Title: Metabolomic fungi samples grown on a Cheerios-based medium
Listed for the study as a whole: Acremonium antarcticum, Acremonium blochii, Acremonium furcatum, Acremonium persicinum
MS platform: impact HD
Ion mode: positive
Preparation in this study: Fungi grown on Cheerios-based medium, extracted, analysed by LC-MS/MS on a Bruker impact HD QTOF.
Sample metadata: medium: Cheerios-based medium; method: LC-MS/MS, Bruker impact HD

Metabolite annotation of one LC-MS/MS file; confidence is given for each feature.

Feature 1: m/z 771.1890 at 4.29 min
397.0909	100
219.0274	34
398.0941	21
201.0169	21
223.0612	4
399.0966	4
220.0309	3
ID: Composition C38H36NaO16+; not identified further. (p = 0.97).
Peak formulas, by exact mass: 201.0169 C9H6NaO4+; 219.0274 C9H8NaO5+

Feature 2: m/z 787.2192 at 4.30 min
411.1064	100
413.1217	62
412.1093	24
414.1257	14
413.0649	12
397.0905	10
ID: No confident match or formula.

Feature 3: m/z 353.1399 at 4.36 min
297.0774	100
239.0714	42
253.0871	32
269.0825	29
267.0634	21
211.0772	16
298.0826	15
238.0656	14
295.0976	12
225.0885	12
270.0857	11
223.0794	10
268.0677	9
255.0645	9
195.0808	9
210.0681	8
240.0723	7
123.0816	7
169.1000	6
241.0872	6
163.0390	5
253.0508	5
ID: Composition C21H21O5+; not identified further. (p = 0.93).
Peak formulas, by exact mass: 123.0816 C8H11O+; 163.0390 C9H7O3+ loss of C12H14O2; 195.0808 C14H11O+ loss of C7H10O4; 211.0772 C14H11O2+ loss of C7H10O3; 223.0794 C15H11O2+ loss of C6H10O3; 239.0714 C15H11O3+ loss of C6H10O2; 241.0872 C15H13O3+ loss of C6H8O2; 253.0508 C15H9O4+ loss of C6H12O; 253.0871 C16H13O3+ loss of C5H8O2; 255.0645 C15H11O4+ loss of C6H10O; 269.0825 C16H13O4+ loss of C5H8O; 295.0976 C18H15O4+ loss of C3H6O; 297.0774 C17H13O5+ loss of C4H8

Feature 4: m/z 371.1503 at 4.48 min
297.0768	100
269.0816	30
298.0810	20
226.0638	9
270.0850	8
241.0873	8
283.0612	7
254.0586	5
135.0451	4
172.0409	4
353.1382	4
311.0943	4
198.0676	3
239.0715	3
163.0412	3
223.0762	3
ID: Likely formula C21H22O6 ([M+H]+, ion C21H23O6+). (p = 0.95).
Candidates for C21H22O6 [M+H]+, with the chance of each: 16% COc1cc2c(c(O)c1CC(O)C(C)C)C(=O)c1c(O)cc(C)cc1C2=O; 5% Lespeflorin F2, COc1cc2c(CO)c(-c3ccc(O)cc3O)oc2c(CC=C(C)C)c1O; 79% none of these
Peak formulas, by exact mass: 135.0451 C8H7O2+; 241.0873 C15H13O3+ loss of C6H10O3; 269.0816 C16H13O4+ loss of C5H10O2; 283.0612 C16H11O5+ loss of C5H12O; 297.0768 C17H13O5+ loss of C4H10O

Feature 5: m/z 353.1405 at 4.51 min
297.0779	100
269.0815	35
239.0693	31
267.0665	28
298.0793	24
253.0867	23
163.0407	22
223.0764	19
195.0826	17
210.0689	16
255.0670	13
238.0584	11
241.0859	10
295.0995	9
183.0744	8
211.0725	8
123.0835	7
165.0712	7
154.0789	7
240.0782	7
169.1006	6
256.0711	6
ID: Composition C21H21O5+; not identified further. (p = 0.93).
Peak formulas, by exact mass: 163.0407 C9H7O3+ loss of C12H14O2; 165.0712 C13H9+ loss of C8H12O5; 169.1006 C13H13+ loss of C8H8O5; 195.0826 C14H11O+ loss of C7H10O4; 223.0764 C15H11O2+ loss of C6H10O3; 239.0693 C15H11O3+ loss of C6H10O2; 241.0859 C15H13O3+ loss of C6H8O2; 253.0867 C16H13O3+ loss of C5H8O2; 255.0670 C15H11O4+ loss of C6H10O; 267.0665 C16H11O4+ loss of C5H10O; 269.0815 C16H13O4+ loss of C5H8O; 295.0995 C18H15O4+ loss of C3H6O; 297.0779 C17H13O5+ loss of C4H8

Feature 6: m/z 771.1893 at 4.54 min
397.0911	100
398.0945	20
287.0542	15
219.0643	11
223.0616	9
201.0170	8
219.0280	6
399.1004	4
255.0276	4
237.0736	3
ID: Composition C38H36NaO16+; not identified further. (p = 0.97).
Peak formulas, by exact mass: 201.0170 C9H6NaO4+

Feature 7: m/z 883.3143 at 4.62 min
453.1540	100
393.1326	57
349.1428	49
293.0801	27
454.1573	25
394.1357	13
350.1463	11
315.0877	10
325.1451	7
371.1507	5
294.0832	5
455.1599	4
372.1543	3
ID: Likely formula C23H26O8 ([2M+Na]+, ion C46H52NaO16+). Another ion of the same compound would help confirm this. (p = 0.91)

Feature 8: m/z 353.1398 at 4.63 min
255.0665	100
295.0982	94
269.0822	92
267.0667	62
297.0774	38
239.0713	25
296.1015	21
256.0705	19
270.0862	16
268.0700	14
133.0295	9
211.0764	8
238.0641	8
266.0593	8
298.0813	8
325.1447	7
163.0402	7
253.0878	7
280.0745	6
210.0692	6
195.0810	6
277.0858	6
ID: Composition C21H21O5+; not identified further. (p = 0.93).
Peak formulas, by exact mass: 133.0295 C8H5O2+; 163.0402 C9H7O3+ loss of C12H14O2; 195.0810 C14H11O+ loss of C7H10O4; 211.0764 C14H11O2+ loss of C7H10O3; 239.0713 C15H11O3+ loss of C6H10O2; 253.0878 C16H13O3+ loss of C5H8O2; 255.0665 C15H11O4+ loss of C6H10O; 267.0667 C16H11O4+ loss of C5H10O; 269.0822 C16H13O4+ loss of C5H8O; 277.0858 C18H13O3+ loss of C3H8O2; 295.0982 C18H15O4+ loss of C3H6O; 297.0774 C17H13O5+ loss of C4H8; 325.1447 C20H21O4+ loss of CO

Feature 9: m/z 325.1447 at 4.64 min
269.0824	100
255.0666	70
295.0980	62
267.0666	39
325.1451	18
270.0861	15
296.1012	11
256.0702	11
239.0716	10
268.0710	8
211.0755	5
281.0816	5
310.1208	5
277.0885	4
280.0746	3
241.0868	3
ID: Likely formula C20H20O4 ([M+H]+, ion C20H21O4+). Likely class: Benzopyrans. (p = 0.92).
Peak formulas, by exact mass: 211.0755 C14H11O2+ loss of C6H10O2; 239.0716 C15H11O3+ loss of C5H10O; 255.0666 C15H11O4+ loss of C5H10; 267.0666 C16H11O4+ loss of C4H10; 269.0824 C16H13O4+ loss of C4H8; 277.0885 C18H13O3+ loss of C2H8O; 281.0816 C17H13O4+ loss of C3H8; 295.0980 C18H15O4+ loss of C2H6; 325.1451 C20H21O4+ (precursor)

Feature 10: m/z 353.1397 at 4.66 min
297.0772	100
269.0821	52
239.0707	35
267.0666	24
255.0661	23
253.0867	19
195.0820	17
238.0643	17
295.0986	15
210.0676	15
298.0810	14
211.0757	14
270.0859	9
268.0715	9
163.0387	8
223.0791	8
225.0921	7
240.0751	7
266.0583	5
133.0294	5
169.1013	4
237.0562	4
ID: Composition C21H21O5+; not identified further. (p = 0.93).
Peak formulas, by exact mass: 133.0294 C8H5O2+; 163.0387 C9H7O3+ loss of C12H14O2; 169.1013 C13H13+ loss of C8H8O5; 195.0820 C14H11O+ loss of C7H10O4; 211.0757 C14H11O2+ loss of C7H10O3; 223.0791 C15H11O2+ loss of C6H10O3; 225.0921 C15H13O2+ loss of C6H8O3; 239.0707 C15H11O3+ loss of C6H10O2; 253.0867 C16H13O3+ loss of C5H8O2; 255.0661 C15H11O4+ loss of C6H10O; 267.0666 C16H11O4+ loss of C5H10O; 269.0821 C16H13O4+ loss of C5H8O; 295.0986 C18H15O4+ loss of C3H6O; 297.0772 C17H13O5+ loss of C4H8

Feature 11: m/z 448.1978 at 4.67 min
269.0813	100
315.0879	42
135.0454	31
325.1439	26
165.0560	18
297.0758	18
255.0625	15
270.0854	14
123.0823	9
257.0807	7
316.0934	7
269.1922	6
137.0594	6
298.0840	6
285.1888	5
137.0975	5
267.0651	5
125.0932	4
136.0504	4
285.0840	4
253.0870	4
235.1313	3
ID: Likely formula C23H26O8 ([M+NH4]+, ion C23H30NO8+). (p = 0.94).
Candidates for C23H26O8 [M+NH4]+, with the chance of each: 18% Tenellic acid C, COc1c(C(CC(C)C)OC(C)=O)ccc(Oc2c(O)cc(C)cc2C=O)c1C(=O)O; 82% none of these
Peak formulas, by exact mass: 123.0823 C8H11O+; 135.0454 C8H7O2+; 137.0594 C8H9O2+; 137.0975 C9H13O+; 165.0560 C9H9O3+; 257.0807 C15H13O4+ loss of C8H17NO4; 269.0813 C16H13O4+ loss of C7H17NO4; 269.1922 C19H25O+ loss of C4H5NO7; 285.1888 C19H25O2+ loss of C4H5NO6; 315.0879 C17H15O6+ loss of C6H15NO2; 325.1439 C20H21O4+ loss of C3H9NO4

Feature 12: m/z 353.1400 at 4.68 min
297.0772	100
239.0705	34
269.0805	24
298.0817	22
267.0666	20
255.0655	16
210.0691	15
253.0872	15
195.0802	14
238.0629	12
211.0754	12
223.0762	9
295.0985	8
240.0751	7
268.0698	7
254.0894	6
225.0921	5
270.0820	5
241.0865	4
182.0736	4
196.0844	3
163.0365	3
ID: Composition C21H21O5+; not identified further. (p = 0.93).
Peak formulas, by exact mass: 195.0802 C14H11O+ loss of C7H10O4; 211.0754 C14H11O2+ loss of C7H10O3; 223.0762 C15H11O2+ loss of C6H10O3; 225.0921 C15H13O2+ loss of C6H8O3; 239.0705 C15H11O3+ loss of C6H10O2; 253.0872 C16H13O3+ loss of C5H8O2; 255.0655 C15H11O4+ loss of C6H10O; 267.0666 C16H11O4+ loss of C5H10O; 269.0805 C16H13O4+ loss of C5H8O; 295.0985 C18H15O4+ loss of C3H6O; 297.0772 C17H13O5+ loss of C4H8

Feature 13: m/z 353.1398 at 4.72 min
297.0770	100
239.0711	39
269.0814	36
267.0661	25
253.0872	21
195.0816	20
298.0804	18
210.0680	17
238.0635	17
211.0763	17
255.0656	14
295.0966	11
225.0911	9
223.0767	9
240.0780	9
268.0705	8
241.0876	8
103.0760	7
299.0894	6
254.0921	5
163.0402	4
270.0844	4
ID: Composition C21H21O5+; not identified further. (p = 0.93).
Peak formulas, by exact mass: 103.0760 C5H11O2+; 163.0402 C9H7O3+ loss of C12H14O2; 195.0816 C14H11O+ loss of C7H10O4; 211.0763 C14H11O2+ loss of C7H10O3; 223.0767 C15H11O2+ loss of C6H10O3; 225.0911 C15H13O2+ loss of C6H8O3; 239.0711 C15H11O3+ loss of C6H10O2; 241.0876 C15H13O3+ loss of C6H8O2; 253.0872 C16H13O3+ loss of C5H8O2; 255.0656 C15H11O4+ loss of C6H10O; 267.0661 C16H11O4+ loss of C5H10O; 269.0814 C16H13O4+ loss of C5H8O; 295.0966 C18H15O4+ loss of C3H6O; 297.0770 C17H13O5+ loss of C4H8

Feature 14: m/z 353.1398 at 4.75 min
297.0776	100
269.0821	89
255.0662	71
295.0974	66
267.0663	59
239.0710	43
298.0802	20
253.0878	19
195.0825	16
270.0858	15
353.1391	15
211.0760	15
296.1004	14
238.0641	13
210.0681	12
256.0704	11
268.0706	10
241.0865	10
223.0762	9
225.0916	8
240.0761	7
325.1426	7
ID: Composition C21H21O5+; not identified further. (p = 0.93).
Peak formulas, by exact mass: 195.0825 C14H11O+ loss of C7H10O4; 211.0760 C14H11O2+ loss of C7H10O3; 223.0762 C15H11O2+ loss of C6H10O3; 225.0916 C15H13O2+ loss of C6H8O3; 239.0710 C15H11O3+ loss of C6H10O2; 241.0865 C15H13O3+ loss of C6H8O2; 253.0878 C16H13O3+ loss of C5H8O2; 255.0662 C15H11O4+ loss of C6H10O; 267.0663 C16H11O4+ loss of C5H10O; 269.0821 C16H13O4+ loss of C5H8O; 295.0974 C18H15O4+ loss of C3H6O; 297.0776 C17H13O5+ loss of C4H8; 325.1426 C20H21O4+ loss of CO; 353.1391 C21H21O5+ (precursor)

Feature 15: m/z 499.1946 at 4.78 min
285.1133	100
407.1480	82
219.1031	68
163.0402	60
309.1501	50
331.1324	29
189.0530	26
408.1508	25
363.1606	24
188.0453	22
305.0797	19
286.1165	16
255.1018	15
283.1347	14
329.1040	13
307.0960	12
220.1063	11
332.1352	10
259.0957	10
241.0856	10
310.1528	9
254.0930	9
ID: Likely formula C25H32O9 ([M+Na]+, ion C25H32NaO9+). Likely class: Benzene and substituted derivatives. (p = 0.96).
Peak formulas, by exact mass: 163.0402 C9H7O3+; 189.0530 C9H10NaO3+; 305.0797 C17H14NaO4+ loss of C8H18O5; 307.0960 C17H16NaO4+ loss of C8H16O5

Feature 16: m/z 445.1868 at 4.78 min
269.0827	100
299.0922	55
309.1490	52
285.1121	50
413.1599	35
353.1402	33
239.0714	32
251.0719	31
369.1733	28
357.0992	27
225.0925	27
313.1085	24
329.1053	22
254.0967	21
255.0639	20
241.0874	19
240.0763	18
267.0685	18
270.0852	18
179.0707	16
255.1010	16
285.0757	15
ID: Likely formula C24H28O8 ([M+H]+, ion C24H29O8+). (p = 0.93).
Peak formulas, by exact mass: 179.0707 C10H11O3+; 225.0925 C15H13O2+; 239.0714 C15H11O3+; 241.0874 C15H13O3+; 251.0719 C16H11O3+ loss of C8H18O5; 255.1010 C16H15O3+ loss of C8H14O5; 267.0685 C16H11O4+ loss of C8H18O4; 269.0827 C16H13O4+ loss of C8H16O4; 285.0757 C16H13O5+ loss of C8H16O3; 285.1121 C17H17O4+ loss of C7H12O4; 299.0922 C17H15O5+ loss of C7H14O3; 309.1490 C20H21O3+ loss of C4H8O5; 313.1085 C18H17O5+ loss of C6H12O3; 329.1053 C18H17O6+ loss of C6H12O2; 353.1402 C21H21O5+ loss of C3H8O3; 357.0992 C19H17O7+ loss of C5H12O; 369.1733 C22H25O5+ loss of C2H4O3; 413.1599 C23H25O7+ loss of CH4O

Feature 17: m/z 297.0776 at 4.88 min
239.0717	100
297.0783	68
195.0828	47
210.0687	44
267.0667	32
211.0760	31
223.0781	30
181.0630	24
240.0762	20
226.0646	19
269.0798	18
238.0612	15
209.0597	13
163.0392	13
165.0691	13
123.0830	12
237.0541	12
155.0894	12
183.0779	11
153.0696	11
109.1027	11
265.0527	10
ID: Composition C17H13O5+; not identified further. (p = 1.00).
Peak formulas, by exact mass: 153.0696 C12H9+ loss of C5H4O5; 163.0392 C9H7O3+ loss of C8H6O2; 195.0828 C14H11O+ loss of C3H2O4; 209.0597 C14H9O2+ loss of C3H4O3; 211.0760 C14H11O2+ loss of C3H2O3; 223.0781 C15H11O2+ loss of C2H2O3; 237.0541 C15H9O3+ loss of C2H4O2; 239.0717 C15H11O3+ loss of C2H2O2; 265.0527 C16H9O4+ loss of CH4O; 267.0667 C16H11O4+ loss of CH2O; 269.0798 C16H13O4+ loss of CO; 297.0783 C17H13O5+ (precursor)

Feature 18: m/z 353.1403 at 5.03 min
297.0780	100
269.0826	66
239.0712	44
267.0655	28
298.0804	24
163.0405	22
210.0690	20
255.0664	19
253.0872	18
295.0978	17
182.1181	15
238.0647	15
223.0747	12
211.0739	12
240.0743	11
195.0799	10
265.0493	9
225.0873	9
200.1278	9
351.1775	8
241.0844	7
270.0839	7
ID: Composition C21H21O5+; not identified further. (p = 0.93).
Peak formulas, by exact mass: 163.0405 C9H7O3+ loss of C12H14O2; 195.0799 C14H11O+ loss of C7H10O4; 223.0747 C15H11O2+ loss of C6H10O3; 239.0712 C15H11O3+ loss of C6H10O2; 253.0872 C16H13O3+ loss of C5H8O2; 255.0664 C15H11O4+ loss of C6H10O; 265.0493 C16H9O4+ loss of C5H12O; 267.0655 C16H11O4+ loss of C5H10O; 269.0826 C16H13O4+ loss of C5H8O; 295.0978 C18H15O4+ loss of C3H6O; 297.0780 C17H13O5+ loss of C4H8

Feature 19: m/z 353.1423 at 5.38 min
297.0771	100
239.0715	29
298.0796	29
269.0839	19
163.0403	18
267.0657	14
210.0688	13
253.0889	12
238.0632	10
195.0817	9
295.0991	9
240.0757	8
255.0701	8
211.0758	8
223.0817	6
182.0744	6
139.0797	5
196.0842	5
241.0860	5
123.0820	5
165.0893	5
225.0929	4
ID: Composition C21H21O5+; not identified further. (p = 0.93).
Peak formulas, by exact mass: 123.0820 C8H11O+; 163.0403 C9H7O3+ loss of C12H14O2; 195.0817 C14H11O+ loss of C7H10O4; 211.0758 C14H11O2+ loss of C7H10O3; 225.0929 C15H13O2+ loss of C6H8O3; 239.0715 C15H11O3+ loss of C6H10O2; 241.0860 C15H13O3+ loss of C6H8O2; 253.0889 C16H13O3+ loss of C5H8O2; 255.0701 C15H11O4+ loss of C6H10O; 267.0657 C16H11O4+ loss of C5H10O; 269.0839 C16H13O4+ loss of C5H8O; 295.0991 C18H15O4+ loss of C3H6O; 297.0771 C17H13O5+ loss of C4H8

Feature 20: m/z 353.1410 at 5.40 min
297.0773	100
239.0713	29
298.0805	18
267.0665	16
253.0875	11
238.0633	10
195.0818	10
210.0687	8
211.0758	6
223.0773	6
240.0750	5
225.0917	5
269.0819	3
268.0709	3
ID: Composition C21H21O5+; not identified further. (p = 0.93).
Peak formulas, by exact mass: 195.0818 C14H11O+ loss of C7H10O4; 211.0758 C14H11O2+ loss of C7H10O3; 223.0773 C15H11O2+ loss of C6H10O3; 225.0917 C15H13O2+ loss of C6H8O3; 239.0713 C15H11O3+ loss of C6H10O2; 253.0875 C16H13O3+ loss of C5H8O2; 267.0665 C16H11O4+ loss of C5H10O; 297.0773 C17H13O5+ loss of C4H8

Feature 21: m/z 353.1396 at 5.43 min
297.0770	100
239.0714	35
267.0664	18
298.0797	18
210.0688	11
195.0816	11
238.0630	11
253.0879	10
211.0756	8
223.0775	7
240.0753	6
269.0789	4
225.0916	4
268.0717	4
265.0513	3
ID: Composition C21H21O5+; not identified further. (p = 0.93).
Peak formulas, by exact mass: 195.0816 C14H11O+ loss of C7H10O4; 211.0756 C14H11O2+ loss of C7H10O3; 223.0775 C15H11O2+ loss of C6H10O3; 225.0916 C15H13O2+ loss of C6H8O3; 239.0714 C15H11O3+ loss of C6H10O2; 253.0879 C16H13O3+ loss of C5H8O2; 267.0664 C16H11O4+ loss of C5H10O; 297.0770 C17H13O5+ loss of C4H8

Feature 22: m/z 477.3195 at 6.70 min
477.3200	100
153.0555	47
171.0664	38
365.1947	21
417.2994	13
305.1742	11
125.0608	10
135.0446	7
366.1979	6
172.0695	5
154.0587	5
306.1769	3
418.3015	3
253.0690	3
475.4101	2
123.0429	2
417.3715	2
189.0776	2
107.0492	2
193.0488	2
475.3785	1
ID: Likely formula C26H46O6 ([M+Na]+, ion C26H46NaO6+). (p = 0.90).
Candidates for C26H46O6 [M+Na]+, with the chance of each: 6% CCCCC(CC)COC(=O)C1CCC(OC(C)=O)CC1C(=O)OCC(CC)CCCC (in silico); 4% CCCCC(CC)COC(=O)C1CC(OC(C)=O)CC(C(=O)OCC(CC)CCCC)C1 (in silico); 90% none of these
Peak formulas, by exact mass: 125.0608 C7H9O2+; 153.0555 C8H9O3+; 171.0664 C8H11O4+; 305.1742 C16H26NaO4+ loss of C10H20O2; 365.1947 C18H30NaO6+ loss of C8H16; 417.2994 C24H42NaO4+ loss of C2H4O2; 477.3200 C26H46NaO6+ (precursor)

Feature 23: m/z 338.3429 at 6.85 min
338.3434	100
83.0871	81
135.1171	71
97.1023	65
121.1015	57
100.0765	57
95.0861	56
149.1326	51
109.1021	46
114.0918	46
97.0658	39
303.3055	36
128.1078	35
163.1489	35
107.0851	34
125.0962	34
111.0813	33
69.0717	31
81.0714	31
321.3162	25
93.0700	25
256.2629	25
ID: C22H43NO, seen as [M+H]+: FA 22:1 amide. Class: fatty acid amide.
Peak formulas, by exact mass: 69.0717 C5H9+; 81.0714 C6H9+; 83.0871 C6H11+; 93.0700 C7H9+; 95.0861 C7H11+; 97.0658 C6H9O+; 97.1023 C7H13+; 100.0765 C5H10NO+; 107.0851 C8H11+; 109.1021 C8H13+; 111.0813 C7H11O+; 114.0918 C6H12NO+; 121.1015 C9H13+; 125.0962 C8H13O+; 128.1078 C7H14NO+; 135.1171 C10H15+; 149.1326 C11H17+ loss of C11H27NO; 163.1489 C12H19+ loss of C10H25NO; 303.3055 C22H39+ loss of H2O + NH3; 321.3162 C22H41O+ loss of NH3; 338.3434 C22H44NO+ (precursor)

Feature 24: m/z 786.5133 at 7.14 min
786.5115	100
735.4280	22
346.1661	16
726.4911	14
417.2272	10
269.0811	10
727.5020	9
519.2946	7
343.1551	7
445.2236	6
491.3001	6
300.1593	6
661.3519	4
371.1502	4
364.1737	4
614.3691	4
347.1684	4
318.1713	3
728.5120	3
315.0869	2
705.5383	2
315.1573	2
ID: Unknown.

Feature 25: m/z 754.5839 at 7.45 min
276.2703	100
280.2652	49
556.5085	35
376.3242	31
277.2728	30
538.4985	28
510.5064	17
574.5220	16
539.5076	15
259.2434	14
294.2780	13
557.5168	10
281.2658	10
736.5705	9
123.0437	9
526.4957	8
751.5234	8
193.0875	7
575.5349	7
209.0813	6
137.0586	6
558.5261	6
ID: Likely formula C43H79NO9 ([M+H]+, ion C43H80NO9+). (p = 0.96).
Peak formulas, by exact mass: 193.0875 C11H13O3+; 209.0813 C11H13O4+; 259.2434 C19H31+; 276.2703 C19H34N+; 280.2652 C18H34NO+; 294.2780 C19H36NO+; 376.3242 C24H42NO2+; 510.5064 C36H64N+; 539.5076 C34H67O4+; 556.5085 C37H66NO2+ loss of C6H14O7; 558.5261 C37H68NO2+ loss of C6H12O7; 574.5220 C37H68NO3+ loss of C6H12O6; 575.5349 C34H71O6+ loss of C9H9NO3; 736.5705 C43H78NO8+ loss of H2O
